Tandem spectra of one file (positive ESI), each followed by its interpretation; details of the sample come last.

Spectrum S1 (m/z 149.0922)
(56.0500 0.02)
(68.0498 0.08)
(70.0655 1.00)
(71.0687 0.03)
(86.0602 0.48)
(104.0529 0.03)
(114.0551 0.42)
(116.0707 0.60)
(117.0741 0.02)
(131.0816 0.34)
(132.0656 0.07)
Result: Fragments: 132.0656 C5H10NO3+, 131.0816 C5H11N2O2+, 114.0551 C5H8NO2+, 86.0602 C4H8NO+, 70.0655 C4H8N+, 68.0498 C4H6N+. Ion formula C5H13N2O3+; adduct and structure open. Class: Carboxylic acids and derivatives. It comes off at 0.6 min.

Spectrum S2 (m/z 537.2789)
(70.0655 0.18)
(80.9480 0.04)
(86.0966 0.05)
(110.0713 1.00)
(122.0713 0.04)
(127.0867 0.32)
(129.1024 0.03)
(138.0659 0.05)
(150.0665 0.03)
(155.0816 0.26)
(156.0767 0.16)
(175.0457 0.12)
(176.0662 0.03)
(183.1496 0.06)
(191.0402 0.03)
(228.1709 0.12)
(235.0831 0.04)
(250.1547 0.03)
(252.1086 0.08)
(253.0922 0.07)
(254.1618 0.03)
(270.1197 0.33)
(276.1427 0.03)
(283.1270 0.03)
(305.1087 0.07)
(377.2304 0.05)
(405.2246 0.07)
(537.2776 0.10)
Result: Fragment formulas: 270.1197 C10H16N5O4+, 127.0867 C6H11N2O+, 110.0713 C5H8N3+. Ion C23H37N8O7+, likely [M+H]+ of C23H36N8O7; structure open. Class: Polypeptides. It comes off at 0.6 min.
Structure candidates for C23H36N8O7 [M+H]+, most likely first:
  CCC(C)C(NC(=O)C1CCCN1C(=O)CN)C(=O)NC(Cc1cnc[nH]1)C(=O)NC(CC(N)=O)C(=O)O: 15%
  CC(C)CC(NC(=O)C1CCCN1C(=O)CN)C(=O)NC(Cc1cnc[nH]1)C(=O)NC(CC(N)=O)C(=O)O (in silico): 5%
  none of these: 80%

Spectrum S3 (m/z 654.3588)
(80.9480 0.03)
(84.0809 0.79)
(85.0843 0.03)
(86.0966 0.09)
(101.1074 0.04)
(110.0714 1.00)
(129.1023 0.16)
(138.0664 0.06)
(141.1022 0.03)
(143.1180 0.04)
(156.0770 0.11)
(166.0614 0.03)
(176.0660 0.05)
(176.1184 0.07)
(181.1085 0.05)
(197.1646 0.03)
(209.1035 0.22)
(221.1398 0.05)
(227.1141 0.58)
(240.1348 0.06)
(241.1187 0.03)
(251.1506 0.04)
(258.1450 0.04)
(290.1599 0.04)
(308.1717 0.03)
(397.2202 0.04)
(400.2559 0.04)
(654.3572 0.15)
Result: Peaks explained: 110.0714 C5H8N3+, 84.0809 C5H10N+. Ion C28H48N9O9+, likely [M+H]+ of C28H47N9O9; structure open. It comes off at 0.5 min.

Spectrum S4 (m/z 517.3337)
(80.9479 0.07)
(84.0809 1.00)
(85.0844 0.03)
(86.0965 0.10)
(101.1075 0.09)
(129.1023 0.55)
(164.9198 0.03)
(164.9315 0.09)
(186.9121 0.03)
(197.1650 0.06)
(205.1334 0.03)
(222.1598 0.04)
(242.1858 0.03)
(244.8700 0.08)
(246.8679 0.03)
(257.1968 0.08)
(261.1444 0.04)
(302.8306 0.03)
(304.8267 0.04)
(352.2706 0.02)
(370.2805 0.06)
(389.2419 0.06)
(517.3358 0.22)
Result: Peaks explained: 257.1968 C12H25N4O2+, 197.1650 C11H21N2O+, 129.1023 C6H13N2O+, 101.1075 C5H13N2+, 86.0965 C5H12N+, 84.0809 C5H10N+. Ion C23H45N6O7+, likely [M+H]+ of C23H44N6O7; structure open. It comes off at 0.4 min.
Structure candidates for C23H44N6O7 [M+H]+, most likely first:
  CCC(C)C(NC(=O)C(CCCCN)NC(=O)C(N)CCCCN)C(=O)NC(CCC(=O)O)C(=O)O (in silico): 6%
  CC(C)CC(NC(=O)C(CCCCN)NC(=O)C(N)CCCCN)C(=O)NC(CCC(=O)O)C(=O)O (in silico): 4%
  none of these: 90%

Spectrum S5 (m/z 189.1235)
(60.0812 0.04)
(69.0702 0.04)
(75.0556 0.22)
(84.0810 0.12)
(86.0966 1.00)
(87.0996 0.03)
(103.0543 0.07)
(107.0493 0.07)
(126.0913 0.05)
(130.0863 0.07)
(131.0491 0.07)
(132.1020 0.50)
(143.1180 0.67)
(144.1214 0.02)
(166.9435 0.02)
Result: Ion C8H17N2O3+, likely [M+H]+ of C8H16N2O3; structure open. It comes off at 0.7 min.
Structure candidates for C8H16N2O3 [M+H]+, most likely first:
  Gly-Ile, CCC(C)C(NC(=O)CN)C(=O)O: 15%
  Gly-Leu, CC(C)CC(NC(=O)CN)C(=O)O: 12%
  none of these: 73%

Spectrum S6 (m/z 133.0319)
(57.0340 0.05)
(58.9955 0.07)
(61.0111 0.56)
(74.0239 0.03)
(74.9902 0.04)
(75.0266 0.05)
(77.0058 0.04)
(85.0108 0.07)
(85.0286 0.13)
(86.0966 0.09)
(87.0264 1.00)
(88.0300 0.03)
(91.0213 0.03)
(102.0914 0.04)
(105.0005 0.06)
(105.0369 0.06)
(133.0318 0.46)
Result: Peaks explained: 87.0264 C4H7S+, 61.0111 C2H5S+. Ion C5H9O2S+, likely [M+H]+ of C5H8O2S; structure open. Class: Lactones. It comes off at 0.4 min.
Structure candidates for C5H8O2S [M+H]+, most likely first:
  3-methylsulfanyloxolan-2-one, CSC1CCOC1=O: 42%
  none of these: 58%

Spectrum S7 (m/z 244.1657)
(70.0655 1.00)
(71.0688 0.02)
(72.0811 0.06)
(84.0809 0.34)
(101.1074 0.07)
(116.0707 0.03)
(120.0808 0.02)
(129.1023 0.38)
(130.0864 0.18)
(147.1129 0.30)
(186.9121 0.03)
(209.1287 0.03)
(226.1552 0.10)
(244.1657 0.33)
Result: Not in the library, but it fragments like isoleucyl-lysine (CCC(C)C(N)C(=O)NC(CCCCN)C(=O)O) offset by -16.0313 = -CH4. That gives C11H21N3O3 ([M+H]+). The formula is firmer than the structure. It comes off at 0.6 min.

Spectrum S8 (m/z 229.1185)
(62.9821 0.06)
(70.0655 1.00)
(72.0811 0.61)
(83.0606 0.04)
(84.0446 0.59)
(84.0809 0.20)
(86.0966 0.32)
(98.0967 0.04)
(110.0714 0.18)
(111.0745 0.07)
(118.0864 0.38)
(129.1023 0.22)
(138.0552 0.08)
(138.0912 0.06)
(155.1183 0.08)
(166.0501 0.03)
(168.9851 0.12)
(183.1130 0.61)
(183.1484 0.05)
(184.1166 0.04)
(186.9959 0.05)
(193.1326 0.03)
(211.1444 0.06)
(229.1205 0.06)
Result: Ion formula C10H17N2O4+; adduct and structure open. Class: Carboxylic acids and derivatives. It comes off at 0.5 min.
Structure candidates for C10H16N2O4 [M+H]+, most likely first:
  Pyroglutamylvaline, CC(C)C(NC(=O)C1CCC(=O)N1)C(=O)O: 29%
  3-(3,6-dioxo-5-propan-2-ylpiperazin-2-yl)propanoic acid, CC(C)C1NC(=O)C(CCC(=O)O)NC1=O: 7%
  none of these: 64%

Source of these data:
Organism or sample type: Escherichia coli
MS platform: Q Exactive
Preparation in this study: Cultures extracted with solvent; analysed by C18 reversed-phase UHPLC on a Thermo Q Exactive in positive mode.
Method: C18 RP-UHPLC positive, Q Exactive
Data set: cheese cultures - Jan 2018
Keywords: cheese, bacteria, fungi, untargeted
MassIVE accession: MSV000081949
